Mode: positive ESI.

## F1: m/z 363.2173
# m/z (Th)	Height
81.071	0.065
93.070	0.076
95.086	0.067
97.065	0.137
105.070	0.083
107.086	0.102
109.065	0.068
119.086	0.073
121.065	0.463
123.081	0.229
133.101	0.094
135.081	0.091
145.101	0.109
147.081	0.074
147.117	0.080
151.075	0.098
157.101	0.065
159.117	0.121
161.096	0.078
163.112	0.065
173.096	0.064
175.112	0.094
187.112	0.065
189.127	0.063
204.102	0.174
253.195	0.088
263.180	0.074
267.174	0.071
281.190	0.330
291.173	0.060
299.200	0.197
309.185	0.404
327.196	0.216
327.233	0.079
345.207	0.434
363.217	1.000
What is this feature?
Likely formula C21H30O5 ([M+H]+, ion C21H31O5+). Likely class: Steroids and steroid derivatives. (p = 0.99). It comes off at 5.8 min.
Peaks:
  363.217: C21H31O5+ precursor
  345.207: C21H29O4+ (H2O lost)
  327.196: C21H27O3+ (2 H2O lost)
  309.185: C21H25O2+ (3 H2O lost)
  299.200: C20H27O2+ (CH2O2 + H2O lost)
  281.190: C20H25O+ (CH6O4 lost)
  267.174: C19H23O+ (C2H8O4 lost)
  263.180: C20H23+ (CH8O5 lost)
  253.195: C19H25+ (C2H6O5 lost)
  189.127: C13H17O+ (C8H14O4 lost)
  187.112: C13H15O+ (C8H16O4 lost)
  175.112: C12H15O+ (C9H16O4 lost)
  173.096: C12H13O+ (C9H18O4 lost)
  163.112: C11H15O+
  161.096: C11H13O+
  159.117: C12H15+
  157.101: C12H13+
  151.075: C9H11O2+
  147.117: C11H15+
  147.081: C10H11O+
  145.101: C11H13+
  135.081: C9H11O+
  133.101: C10H13+
  123.081: C8H11O+
  121.065: C8H9O+
  119.086: C9H11+
  109.065: C7H9O+
  107.086: C8H11+
  105.070: C8H9+
  97.065: C6H9O+
  95.086: C7H11+
  93.070: C7H9+
  81.071: C6H9+
Ranked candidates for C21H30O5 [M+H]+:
  0.13 Hydrocortisone, CC12CCC(=O)C=C1CCC1C2C(O)CC2(C)C1CCC2(O)C(=O)CO
  0.07 6-Hydroxycorticosterone, CC12CCC(=O)C=C1C(O)CC1C2C(O)CC2(C)C(C(=O)CO)CCC12
  0.06 CC12CCC(=O)C=C1CCC1C2C(O)CC2(C=O)C(C(O)CO)CCC12
  0.05 CC12CCC(=O)C=C1CCC1C2C(O)CC2(C)C(C(=O)C(O)O)CCC12
  0.69 other

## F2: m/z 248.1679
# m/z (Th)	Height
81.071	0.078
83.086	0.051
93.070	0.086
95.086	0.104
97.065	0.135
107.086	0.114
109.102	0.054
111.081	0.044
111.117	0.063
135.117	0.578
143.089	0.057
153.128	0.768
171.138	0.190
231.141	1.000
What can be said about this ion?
Composition C12H26NO2S+; not identified further. (p = 0.98). It comes off at 6.0 min.
Peaks:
  231.141: C12H23O2S+ (NH3 lost)
  171.138: C10H19O2+ (C2H7NS lost)
  153.128: C10H17O+ (C2H9NOS lost)
  143.089: C8H15S+ (C4H11NO2 lost)
  135.117: C10H15+ (C2H11NO2S lost)
  111.117: C8H15+ (C4H11NO2S lost)
  111.081: C7H11O+ (C5H15NOS lost)
  109.102: C8H13+ (C4H13NO2S lost)
  107.086: C8H11+ (C4H15NO2S lost)
  97.065: C6H9O+ (C6H17NOS lost)
  95.086: C7H11+ (C5H15NO2S lost)
  93.070: C7H9+ (C5H17NO2S lost)
  83.086: C6H11+ (C6H15NO2S lost)
  81.071: C6H9+ (C6H17NO2S lost)

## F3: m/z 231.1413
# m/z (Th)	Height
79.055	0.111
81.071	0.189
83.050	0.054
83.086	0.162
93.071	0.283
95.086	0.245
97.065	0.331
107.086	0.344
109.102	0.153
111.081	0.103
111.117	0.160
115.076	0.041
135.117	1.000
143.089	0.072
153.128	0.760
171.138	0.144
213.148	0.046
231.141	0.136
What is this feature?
Composition C12H23O2S+; not identified further. (p = 0.99). It comes off at 6.0 min.
Peaks:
  231.141: C12H23O2S+ precursor
  171.138: C10H19O2+ (C2H4S lost)
  153.128: C10H17O+ (C2H6OS lost)
  143.089: C8H15S+ (C4H8O2 lost)
  135.117: C10H15+ (C2H8O2S lost)
  115.076: C6H11O2+ (C6H12S lost)
  111.117: C8H15+ (C4H8O2S lost)
  111.081: C7H11O+ (C5H12OS lost)
  109.102: C8H13+ (C4H10O2S lost)
  107.086: C8H11+ (C4H12O2S lost)
  97.065: C6H9O+ (C6H14OS lost)
  95.086: C7H11+ (C5H12O2S lost)
  93.071: C7H9+ (C5H14O2S lost)
  83.086: C6H11+ (C6H12O2S lost)
  83.050: C5H7O+ (C7H16OS lost)
  81.071: C6H9+ (C6H14O2S lost)
  79.055: C6H7+ (C6H16O2S lost)

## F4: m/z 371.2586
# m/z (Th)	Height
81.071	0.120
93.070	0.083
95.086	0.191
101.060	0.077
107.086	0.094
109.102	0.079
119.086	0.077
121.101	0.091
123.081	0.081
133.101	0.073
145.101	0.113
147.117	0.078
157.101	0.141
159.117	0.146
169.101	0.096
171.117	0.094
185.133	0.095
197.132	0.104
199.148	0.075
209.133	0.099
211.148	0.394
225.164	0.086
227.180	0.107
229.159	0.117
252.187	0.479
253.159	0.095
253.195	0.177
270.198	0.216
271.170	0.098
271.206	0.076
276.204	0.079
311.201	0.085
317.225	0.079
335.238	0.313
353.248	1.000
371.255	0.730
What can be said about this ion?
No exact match. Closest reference: 3a,4b,7a-trihydroxy-5b-cholanoic acid, CC(CCC(=O)O)C1CCC2C3C(O)CC4C(O)C(O)CCC4(C)C3CCC12C ([M+H-2H2O]+ 373.2737), shifted by -2.0157 (-H2). 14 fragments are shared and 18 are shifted. That gives C24H35O3+. The link is tentative. It comes off at 6.1 min.
Peaks:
  371.255: C24H35O3+ precursor
  353.248: C24H33O2+ (H2O lost)
  335.238: C24H31O+ (2 H2O lost)
  253.195: C19H25+ (C5H10O3 lost)
  252.187: C19H24+•
  229.159: C16H21O+ (C8H14O2 lost)
  227.180: C17H23+ (C7H12O3 lost)
  225.164: C17H21+ (C7H14O3 lost)
  211.148: C16H19+ (C8H16O3 lost)
  209.133: C16H17+ (C8H18O3 lost)
  199.148: C15H19+ (C9H16O3 lost)
  197.132: C15H17+ (C9H18O3 lost)
  185.133: C14H17+ (C10H18O3 lost)
  171.117: C13H15+
  169.101: C13H13+
  159.117: C12H15+
  157.101: C12H13+
  147.117: C11H15+
  145.101: C11H13+
  133.101: C10H13+
  121.101: C9H13+
  119.086: C9H11+
  109.102: C8H13+
  107.086: C8H11+
  95.086: C7H11+
  93.070: C7H9+

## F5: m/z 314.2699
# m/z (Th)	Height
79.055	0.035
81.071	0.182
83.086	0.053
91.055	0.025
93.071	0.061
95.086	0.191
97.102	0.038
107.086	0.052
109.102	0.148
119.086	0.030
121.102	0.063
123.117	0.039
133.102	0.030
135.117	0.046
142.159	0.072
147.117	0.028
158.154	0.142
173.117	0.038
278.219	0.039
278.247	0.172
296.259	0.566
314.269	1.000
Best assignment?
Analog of FA 18:2;O; mass difference +17.0265, +H3N. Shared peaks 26, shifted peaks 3. That gives C18H36NO3+. The formula is firmer than the structure. It comes off at 6.1 min.
Peaks:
  314.269: C18H36NO3+ precursor
  296.259: C18H34NO2+ (H2O lost)
  278.247: C18H32NO+ (2 H2O lost)
  147.117: C11H15+ (C7H21NO3 lost)
  135.117: C10H15+ (C8H21NO3 lost)
  133.102: C10H13+ (C8H23NO3 lost)
  123.117: C9H15+ (C9H21NO3 lost)
  121.102: C9H13+ (C9H23NO3 lost)
  119.086: C9H11+ (C9H25NO3 lost)
  109.102: C8H13+
  107.086: C8H11+
  97.102: C7H13+
  95.086: C7H11+
  93.071: C7H9+
  83.086: C6H11+
  81.071: C6H9+
  79.055: C6H7+

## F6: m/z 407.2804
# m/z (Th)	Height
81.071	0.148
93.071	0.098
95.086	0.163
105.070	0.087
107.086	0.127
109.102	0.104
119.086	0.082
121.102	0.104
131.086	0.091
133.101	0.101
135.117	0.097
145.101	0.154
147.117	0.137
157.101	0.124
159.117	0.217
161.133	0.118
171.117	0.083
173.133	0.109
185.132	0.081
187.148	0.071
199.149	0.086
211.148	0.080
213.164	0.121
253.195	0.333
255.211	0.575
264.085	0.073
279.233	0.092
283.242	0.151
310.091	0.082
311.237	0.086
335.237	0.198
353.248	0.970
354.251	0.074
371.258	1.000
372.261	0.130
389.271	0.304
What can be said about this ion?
Likely formula C24H38O5 ([M+H]+, ion C24H39O5+). Likely class: Steroids and steroid derivatives. (p = 0.79). It comes off at 6.1 min.
Peaks:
  389.271: C24H37O4+ (H2O lost)
  371.258: C24H35O3+ (2 H2O lost)
  353.248: C24H33O2+ (3 H2O lost)
  335.237: C24H31O+ (H8O4 lost)
  311.237: C22H31O+ (C2H8O4 lost)
  283.242: C21H31+ (C3H8O5 lost)
  279.233: C18H31O2+ (C6H8O3 lost)
  255.211: C19H27+ (C5H12O5 lost)
  213.164: C16H21+ (C8H18O5 lost)
  211.148: C16H19+ (C8H20O5 lost)
  199.149: C15H19+
  187.148: C14H19+
  185.132: C14H17+
  173.133: C13H17+
  171.117: C13H15+
  161.133: C12H17+
  159.117: C12H15+
  157.101: C12H13+
  147.117: C11H15+
  145.101: C11H13+
  135.117: C10H15+
  133.101: C10H13+
  131.086: C10H11+
  121.102: C9H13+
  119.086: C9H11+
  109.102: C8H13+
  107.086: C8H11+
  105.070: C8H9+
  95.086: C7H11+
  93.071: C7H9+
  81.071: C6H9+

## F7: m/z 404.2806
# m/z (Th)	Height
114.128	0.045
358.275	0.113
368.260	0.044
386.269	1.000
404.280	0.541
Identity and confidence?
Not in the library, but it fragments like 14 alpha-hydroxytestosterone (CC12CCC(=O)C=C1CCC1C2CCC2(C)C(O)CCC12O) offset by +99.0684 = +C5H9NO. 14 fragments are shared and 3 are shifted. Likely C24H37NO4, observed as [M+H]+. The link is tentative. It comes off at 6.1 min.
Peaks:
  404.280: C24H38NO4+ precursor
  386.269: C24H36NO3+ (H2O lost)
  368.260: C24H34NO2+ (2 H2O lost)

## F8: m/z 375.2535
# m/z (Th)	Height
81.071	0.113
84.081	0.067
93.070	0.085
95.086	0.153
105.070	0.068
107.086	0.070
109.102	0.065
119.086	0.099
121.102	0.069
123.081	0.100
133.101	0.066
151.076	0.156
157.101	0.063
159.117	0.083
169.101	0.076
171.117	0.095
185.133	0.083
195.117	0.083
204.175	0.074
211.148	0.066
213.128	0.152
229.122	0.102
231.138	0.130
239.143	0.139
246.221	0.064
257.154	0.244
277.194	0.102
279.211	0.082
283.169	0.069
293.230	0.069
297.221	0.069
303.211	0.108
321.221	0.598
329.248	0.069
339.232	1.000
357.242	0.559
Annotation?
Composition C23H35O4+; not identified further. Likely class: Steroids and steroid derivatives. (p = 1.00). It comes off at 6.2 min.
Peaks:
  357.242: C23H33O3+ (H2O lost)
  339.232: C23H31O2+ (2 H2O lost)
  329.248: C22H33O2+ (CH2O2 lost)
  321.221: C23H29O+ (3 H2O lost)
  303.211: C23H27+ (H8O4 lost)
  297.221: C21H29O+ (C2H6O3 lost)
  279.211: C21H27+ (C2H8O4 lost)
  277.194: C21H25+ (C2H10O4 lost)
  257.154: C17H21O2+ (C6H14O2 lost)
  231.138: C15H19O2+ (C8H16O2 lost)
  229.122: C15H17O2+ (C8H18O2 lost)
  213.128: C15H17O+ (C8H18O3 lost)
  211.148: C16H19+ (C7H16O4 lost)
  195.117: C15H15+ (C8H20O4 lost)
  185.133: C14H17+ (C9H18O4 lost)
  171.117: C13H15+
  169.101: C13H13+
  159.117: C12H15+
  157.101: C12H13+
  151.076: C9H11O2+
  133.101: C10H13+
  123.081: C8H11O+
  121.102: C9H13+
  119.086: C9H11+
  109.102: C8H13+
  107.086: C8H11+
  105.070: C8H9+
  95.086: C7H11+
  93.070: C7H9+
  81.071: C6H9+
Ranked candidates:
  0.40 CC(CC(=O)O)C1CCC2C3C(=O)CC4CC(O)CCC4(C)C3CC(O)C12C as [M+H-H2O]+
  0.07 CC12CCC(O)CC1CCC1C2CC(O)C2(C)C(C3=CC(=O)OC3)CCC12 as [M+H]+
  0.04 Digitoxigenin, CC12CCC(O)CC1CCC1C2CCC2(C)C(C3=CC(=O)OC3)CCC12O as [M+H]+
  0.03 CC12CCC(O)CC1CC(=O)C1C2CC(O)C2(C)C(CCCC(=O)O)CCC12 as [M+H-H2O]+
  0.46 other

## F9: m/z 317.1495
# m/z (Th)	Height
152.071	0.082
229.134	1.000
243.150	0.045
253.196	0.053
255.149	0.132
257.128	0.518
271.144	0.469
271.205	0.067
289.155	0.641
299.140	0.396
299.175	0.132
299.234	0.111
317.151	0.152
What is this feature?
Likely formula C17H20N2O4 ([M+H]+, ion C17H21N2O4+). Likely class: Tetrapyrroles and derivatives. (p = 0.84). It comes off at 6.2 min.
Peaks:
  317.151: C17H21N2O4+ precursor
  299.140: C17H19N2O3+ (H2O lost)
  289.155: C16H21N2O3+ (CO lost)
  271.144: C16H19N2O2+ (CH2O2 lost)
  257.128: C15H17N2O2+ (C2H4O2 lost)
  255.149: C16H19N2O+ (CH2O3 lost)
  243.150: C15H19N2O+ (C2H2O3 lost)
  229.134: C14H17N2O+ (C3H4O3 lost)
  152.071: C8H10NO2+ (C9H11NO2 lost)
Ranked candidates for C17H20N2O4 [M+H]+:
  0.11 CCC1=C(C)C(=O)NC1=Cc1[nH]c(C=O)c(CCC(=O)O)c1C (in silico)
  0.05 CCC1=C(C)C(=Cc2[nH]c(C=O)c(CCC(=O)O)c2C)NC1=O (in silico)
  0.84 other

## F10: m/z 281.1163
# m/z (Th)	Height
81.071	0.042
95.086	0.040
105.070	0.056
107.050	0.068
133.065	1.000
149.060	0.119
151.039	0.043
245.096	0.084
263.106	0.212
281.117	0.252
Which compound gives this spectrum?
Composition C18H17O3+; not identified further. Likely class: Furanoid lignans. (p = 0.98). It comes off at 6.2 min.
Peaks:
  281.117: C18H17O3+ precursor
  263.106: C18H15O2+ (H2O lost)
  245.096: C18H13O+ (2 H2O lost)
  151.039: C8H7O3+ (C10H10 lost)
  149.060: C9H9O2+ (C9H8O lost)
  133.065: C9H9O+ (C9H8O2 lost)
  107.050: C7H7O+ (C11H10O2 lost)
  105.070: C8H9+ (C10H8O3 lost)
  95.086: C7H11+ (C11H6O3 lost)
  81.071: C6H9+

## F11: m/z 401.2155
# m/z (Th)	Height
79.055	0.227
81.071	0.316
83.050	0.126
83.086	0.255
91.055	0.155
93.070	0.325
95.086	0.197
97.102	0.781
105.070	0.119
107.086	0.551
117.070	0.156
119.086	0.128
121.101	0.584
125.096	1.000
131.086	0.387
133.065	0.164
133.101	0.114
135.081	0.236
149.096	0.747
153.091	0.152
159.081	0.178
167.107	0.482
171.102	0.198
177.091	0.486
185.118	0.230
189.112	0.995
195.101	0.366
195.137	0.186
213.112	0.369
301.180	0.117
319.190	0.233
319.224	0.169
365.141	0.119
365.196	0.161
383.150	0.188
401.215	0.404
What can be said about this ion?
Likely formula C20H32O8 ([M+H]+, ion C20H33O8+). (p = 0.91). It comes off at 6.2 min.
Peaks:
  401.215: C20H33O8+ precursor
  365.196: C20H29O6+ (2 H2O lost)
  319.190: C19H27O4+ (CH6O4 lost)
  301.180: C19H25O3+ (CH8O5 lost)
  213.112: C11H17O4+ (C9H16O4 lost)
  195.137: C12H19O2+
  195.101: C11H15O3+
  189.112: C9H17O4+
  185.118: C10H17O3+
  177.091: C11H13O2+
  171.102: C9H15O3+
  167.107: C10H15O2+
  159.081: C11H11O+
  153.091: C9H13O2+
  149.096: C10H13O+
  135.081: C9H11O+
  133.101: C10H13+
  133.065: C9H9O+
  131.086: C10H11+
  125.096: C8H13O+
  121.101: C9H13+
  119.086: C9H11+
  117.070: C9H9+
  107.086: C8H11+
  105.070: C8H9+
  97.102: C7H13+
  95.086: C7H11+
  93.070: C7H9+
  91.055: C7H7+
  83.086: C6H11+
  83.050: C5H7O+
  81.071: C6H9+
  79.055: C6H7+

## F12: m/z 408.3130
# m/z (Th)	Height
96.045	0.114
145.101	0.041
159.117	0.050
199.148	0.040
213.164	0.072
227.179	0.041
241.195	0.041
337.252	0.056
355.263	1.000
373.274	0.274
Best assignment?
Composition C24H42NO4+; not identified further. Likely class: Steroids and steroid derivatives. (p = 1.00). It comes off at 6.3 min.
Peaks:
  373.274: C24H37O3+ (H2O + NH3 lost)
  355.263: C24H35O2+ (2 H2O + NH3 lost)
  337.252: C24H33O+ (H9NO3 lost)
  213.164: C16H21+ (C8H21NO4 lost)
  199.148: C15H19+
  159.117: C12H15+
  145.101: C11H13+

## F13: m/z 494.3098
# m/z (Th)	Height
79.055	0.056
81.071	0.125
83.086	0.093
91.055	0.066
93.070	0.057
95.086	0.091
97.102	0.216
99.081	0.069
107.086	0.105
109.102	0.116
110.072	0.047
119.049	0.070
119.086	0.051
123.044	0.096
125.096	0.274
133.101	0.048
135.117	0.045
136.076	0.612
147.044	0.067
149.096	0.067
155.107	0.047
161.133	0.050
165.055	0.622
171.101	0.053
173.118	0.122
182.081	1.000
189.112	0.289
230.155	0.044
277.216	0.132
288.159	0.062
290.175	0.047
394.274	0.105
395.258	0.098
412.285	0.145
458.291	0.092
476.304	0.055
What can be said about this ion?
Likely formula C27H43NO7 ([M+H]+, ion C27H44NO7+). Likely class: Carboxylic acids and derivatives. (p = 0.96). It comes off at 6.4 min.
Peaks:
  476.304: C27H42NO6+ (H2O lost)
  458.291: C27H40NO5+ (2 H2O lost)
  412.285: C26H38NO3+ (CH6O4 lost)
  395.258: C26H35O3+ (CH9NO4 lost)
  394.274: C26H36NO2+ (CH8O5 lost)
  290.175: C17H24NO3+
  288.159: C17H22NO3+
  277.216: C18H29O2+
  230.155: C15H20NO+
  189.112: C9H17O4+
  182.081: C9H12NO3+
  173.118: C9H17O3+
  171.101: C9H15O3+
  165.055: C9H9O3+
  161.133: C12H17+
  155.107: C9H15O2+
  149.096: C10H13O+
  147.044: C9H7O2+
  136.076: C8H10NO+
  135.117: C10H15+
  133.101: C10H13+
  125.096: C8H13O+
  123.044: C7H7O2+
  119.086: C9H11+
  119.049: C8H7O+
  109.102: C8H13+
  107.086: C8H11+
  99.081: C6H11O+
  97.102: C7H13+
  95.086: C7H11+
  93.070: C7H9+
  91.055: C7H7+
  83.086: C6H11+
  81.071: C6H9+
  79.055: C6H7+

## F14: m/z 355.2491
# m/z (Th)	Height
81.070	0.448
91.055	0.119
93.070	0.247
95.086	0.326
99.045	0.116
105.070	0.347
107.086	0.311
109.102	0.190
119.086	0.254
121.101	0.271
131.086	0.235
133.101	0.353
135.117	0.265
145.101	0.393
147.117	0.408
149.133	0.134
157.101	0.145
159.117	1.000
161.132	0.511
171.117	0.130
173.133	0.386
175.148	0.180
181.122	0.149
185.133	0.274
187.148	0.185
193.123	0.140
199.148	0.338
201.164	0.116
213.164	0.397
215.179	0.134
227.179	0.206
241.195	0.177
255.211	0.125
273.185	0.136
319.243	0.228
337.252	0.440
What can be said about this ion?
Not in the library, but it fragments like Muricholic acid (CC(CCC(=O)O)C1CCC2C3C(O)C(O)C4CC(O)CCC4(C)C3CCC12C) offset by -54.0470 = -C4H6. (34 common, 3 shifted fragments) Formula C20H34O5, [M+H]+. The scaffold is a hypothesis. It comes off at 6.6 min.
Peaks:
  255.211: C19H27+ (CH8O5 lost)
  241.195: C18H25+ (C2H10O5 lost)
  227.179: C17H23+ (C3H12O5 lost)
  187.148: C14H19+ (C6H16O5 lost)
  185.133: C14H17+ (C6H18O5 lost)
  175.148: C13H19+ (C7H16O5 lost)
  173.133: C13H17+ (C7H18O5 lost)
  171.117: C13H15+ (C7H20O5 lost)
  161.132: C12H17+ (C8H18O5 lost)
  159.117: C12H15+ (C8H20O5 lost)
  157.101: C12H13+ (C8H22O5 lost)
  149.133: C11H17+
  147.117: C11H15+
  145.101: C11H13+
  135.117: C10H15+
  133.101: C10H13+
  131.086: C10H11+
  121.101: C9H13+
  119.086: C9H11+
  109.102: C8H13+
  107.086: C8H11+
  105.070: C8H9+
  99.045: C5H7O2+
  95.086: C7H11+
  93.070: C7H9+
  91.055: C7H7+
  81.070: C6H9+

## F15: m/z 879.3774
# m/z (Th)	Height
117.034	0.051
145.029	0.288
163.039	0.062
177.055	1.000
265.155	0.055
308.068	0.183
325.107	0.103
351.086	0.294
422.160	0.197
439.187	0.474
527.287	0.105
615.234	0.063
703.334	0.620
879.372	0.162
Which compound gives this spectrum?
Likely formula C48H54N4O12 ([M+H]+, ion C48H55N4O12+). (p = 0.94). It comes off at 6.6 min.
Peaks:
  703.334: C38H47N4O9+ (C10H8O3 lost)
  615.234: C34H35N2O9+
  439.187: C24H27N2O6+
  422.160: C24H24NO6+
  351.086: C20H15O6+
  325.107: C19H17O5+
  308.068: C16H10N3O4+
  265.155: C14H21N2O3+
  177.055: C10H9O3+
  163.039: C9H7O3+
  145.029: C9H5O2+
  117.034: C8H5O+
Ranked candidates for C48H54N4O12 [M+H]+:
  0.14 COc1cc(C=CC(=O)NCCCCNC(=O)C=Cc2cc(OC)c3c(c2)C(C(=O)NCCCCNC(=O)C=Cc2ccc(O)c(OC)c2)C(c2ccc(O)c(OC)c2)O3)ccc1O (in silico)
  0.86 other

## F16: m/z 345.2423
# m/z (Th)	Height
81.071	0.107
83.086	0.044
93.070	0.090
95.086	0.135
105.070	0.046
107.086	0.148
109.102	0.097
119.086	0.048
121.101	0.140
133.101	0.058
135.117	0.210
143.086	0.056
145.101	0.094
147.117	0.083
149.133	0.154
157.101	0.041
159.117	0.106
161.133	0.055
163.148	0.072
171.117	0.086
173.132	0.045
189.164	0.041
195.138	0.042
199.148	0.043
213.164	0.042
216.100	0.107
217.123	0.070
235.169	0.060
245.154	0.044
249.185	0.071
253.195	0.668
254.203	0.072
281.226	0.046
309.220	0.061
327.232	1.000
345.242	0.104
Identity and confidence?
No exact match. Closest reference: ChenoDeoxyCholic acid, CC(CCC(=O)O)C1CCC2C3C(O)CC4CC(O)CCC4(C)C3CCC12C ([M+H-H2O]+ 375.2894), shifted by -30.0470 (-C2H6). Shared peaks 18, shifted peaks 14. Ion formula C22H33O3+. The scaffold is a hypothesis. It comes off at 6.6 min.
Peaks:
  345.242: C22H33O3+ precursor
  327.232: C22H31O2+ (H2O lost)
  309.220: C22H29O+ (2 H2O lost)
  281.226: C21H29+ (CH2O2 + H2O lost)
  245.154: C16H21O2+ (C6H12O lost)
  235.169: C15H23O2+ (C7H10O lost)
  217.123: C14H17O2+ (C8H16O lost)
  213.164: C16H21+ (C6H12O3 lost)
  199.148: C15H19+ (C7H14O3 lost)
  195.138: C12H19O2+ (C10H14O lost)
  189.164: C14H21+ (C8H12O3 lost)
  173.132: C13H17+ (C9H16O3 lost)
  171.117: C13H15+ (C9H18O3 lost)
  163.148: C12H19+ (C10H14O3 lost)
  161.133: C12H17+ (C10H16O3 lost)
  159.117: C12H15+ (C10H18O3 lost)
  157.101: C12H13+ (C10H20O3 lost)
  149.133: C11H17+ (C11H16O3 lost)
  147.117: C11H15+ (C11H18O3 lost)
  145.101: C11H13+
  143.086: C11H11+
  135.117: C10H15+
  133.101: C10H13+
  121.101: C9H13+
  119.086: C9H11+
  109.102: C8H13+
  107.086: C8H11+
  105.070: C8H9+
  95.086: C7H11+
  93.070: C7H9+
  83.086: C6H11+
  81.071: C6H9+

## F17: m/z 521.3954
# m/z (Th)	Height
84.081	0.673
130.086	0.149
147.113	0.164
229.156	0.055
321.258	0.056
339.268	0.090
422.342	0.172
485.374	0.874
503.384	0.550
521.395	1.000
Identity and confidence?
Likely formula C30H52N2O5 ([M+H]+, ion C30H53N2O5+). Likely class: Steroids and steroid derivatives. (p = 0.95). It comes off at 6.7 min.
Peaks:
  521.395: C30H53N2O5+ precursor
  503.384: C30H51N2O4+ (H2O lost)
  485.374: C30H49N2O3+ (2 H2O lost)
  422.342: C29H44NO+ (CH9NO4 lost)
  229.156: C11H21N2O3+
  147.113: C6H15N2O2+
  130.086: C6H12NO2+
  84.081: C5H10N+

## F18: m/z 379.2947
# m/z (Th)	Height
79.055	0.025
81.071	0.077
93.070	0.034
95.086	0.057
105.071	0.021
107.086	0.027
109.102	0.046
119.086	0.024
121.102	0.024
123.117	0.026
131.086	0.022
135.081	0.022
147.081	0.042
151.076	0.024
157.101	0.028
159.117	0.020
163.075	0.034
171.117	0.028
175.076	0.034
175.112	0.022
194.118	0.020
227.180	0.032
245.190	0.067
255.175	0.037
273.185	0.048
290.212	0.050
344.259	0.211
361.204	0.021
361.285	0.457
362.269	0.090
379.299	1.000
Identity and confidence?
Not annotated. It comes off at 6.8 min.

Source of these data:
Organism or sample type: Mus musculus
MS platform: Q Exactive
Study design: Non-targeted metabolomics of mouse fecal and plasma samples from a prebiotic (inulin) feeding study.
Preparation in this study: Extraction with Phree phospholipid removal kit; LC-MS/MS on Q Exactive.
Extract: Phree phospholipid removal kit
Material: feces
Treatment: inulin prebiotic
Study: Plasma and Fecal Samples
